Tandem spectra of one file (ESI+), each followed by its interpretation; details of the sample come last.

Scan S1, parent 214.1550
69.070, 18 [C5H9+]
70.065, 25 [C4H8N+]
86.060, 12 [C4H8NO+]
86.096, 9 [C5H12N+]
87.044, 20 [C4H7O2+]
104.071, 11 [C4H10NO2+]
116.071, 35 [C5H10NO2+]
128.107, 9 [C7H14NO+]
146.092, 100 [C5H12N3O2+]
214.155, 78 [precursor]
C10H20N3O2+; most likely C10H19N3O2 as [M+H]+. No structure assigned. (p = 0.96). RT 2.1 min.
Possible structures for C10H19N3O2 [M+H]+ (probability): 0.08 N-(3-carboxypropyl)-N-(3-methyl-2-butenyl) guanidine, CC(C)=CCN(CCCC(=O)O)C(=N)N; 0.06 CC(C)=CCNC(N)=NCCCC(=O)O; 0.03 CC(C)=CCOC(=O)CCCN=C(N)N (in silico); 0.83 none of these

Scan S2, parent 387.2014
95.085, 10 [C7H11+]
99.080, 6 [C6H11O+]
114.037, 20
119.086, 48 [C9H11+]
133.101, 60 [C10H13+]
135.117, 13 [C10H15+]
175.148, 100 [C13H19+]
176.152, 6
178.035, 20
193.159, 14 [C13H21O+]
C19H31O8+; most likely C19H30O8 as [M+H]+. No structure assigned. (p = 0.93). RT 2.2 min.

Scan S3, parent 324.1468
61.011, 9 [C2H5S+]
69.070, 29 [C5H9+]
97.065, 12 [C6H9O+]
115.075, 34 [C6H11O2+]
148.076, 13 [C9H10NO+]
175.079, 100 [C8H15O2S+]
222.021, 6
270.115, 9 [C13H20NO3S+]
306.137, 17 [C13H24NO5S+]
324.147, 11 [precursor]
Level 4: C13H25NO6S | [M+H]+. RT 2.1 min.

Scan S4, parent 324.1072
84.081, 10 [C5H10N+]
85.028, 6 [C4H5O2+]
148.076, 100 [C9H10NO+]
172.076, 6 [C11H10NO+]
175.079, 13
190.086, 8 [C11H12NO2+]
207.113, 6
213.079, 8
220.006, 5
222.021, 7
C15H18NO7+; most likely C15H17NO7 as [M+H]+. No structure assigned. Class: Organooxygen compounds. (p = 0.97). RT 2.0 min.

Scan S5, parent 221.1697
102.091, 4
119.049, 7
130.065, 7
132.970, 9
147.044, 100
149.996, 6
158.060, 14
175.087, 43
Unknown. RT 2.0 min.

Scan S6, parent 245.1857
81.070, 12 [C6H9+]
84.044, 18 [C4H6NO+]
84.081, 13 [C5H10N+]
86.096, 100 [C5H12N+]
129.066, 22 [C5H9N2O2+]
130.050, 69 [C5H8NO3+]
147.076, 22 [C5H11N2O3+]
157.076, 60
158.061, 24
199.086, 14
C12H25N2O3+; most likely C12H24N2O3 as [M+H]+. No structure assigned. (p = 0.94). RT 2.1 min.

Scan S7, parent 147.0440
55.055, 6
84.045, 7
86.060, 12
91.054, 40 [C7H7+]
119.049, 100 [C8H7O+]
119.085, 10
120.052, 6
128.049, 6
130.050, 6
147.044, 88 [precursor]
Ion formula C9H7O2+; adduct and structure open. May be an in-source fragment. (p = 1.00). RT 2.1 min.

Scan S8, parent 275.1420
75.027, 50 [C3H7S+]
93.070, 5 [C7H9+]
112.076, 23 [C6H10NO+]
125.071, 47 [C6H9N2O+]
135.080, 6 [C9H11O+]
135.117, 6 [C10H15+]
142.086, 18 [C7H12NO2+]
173.074, 12 [C7H13N2OS+]
184.097, 18 [C9H14NO3+]
275.142, 100 [precursor]
Ion formula C12H23N2O3S+; adduct and structure open. Class: Carboxylic acids and derivatives. (p = 0.95). RT 2.1 min.

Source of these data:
Species: Homo sapiens
Mass spectrometer: Q Exactive
Sample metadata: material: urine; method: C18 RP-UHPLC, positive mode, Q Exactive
Data set: IIN - Seed Urine Data
Repository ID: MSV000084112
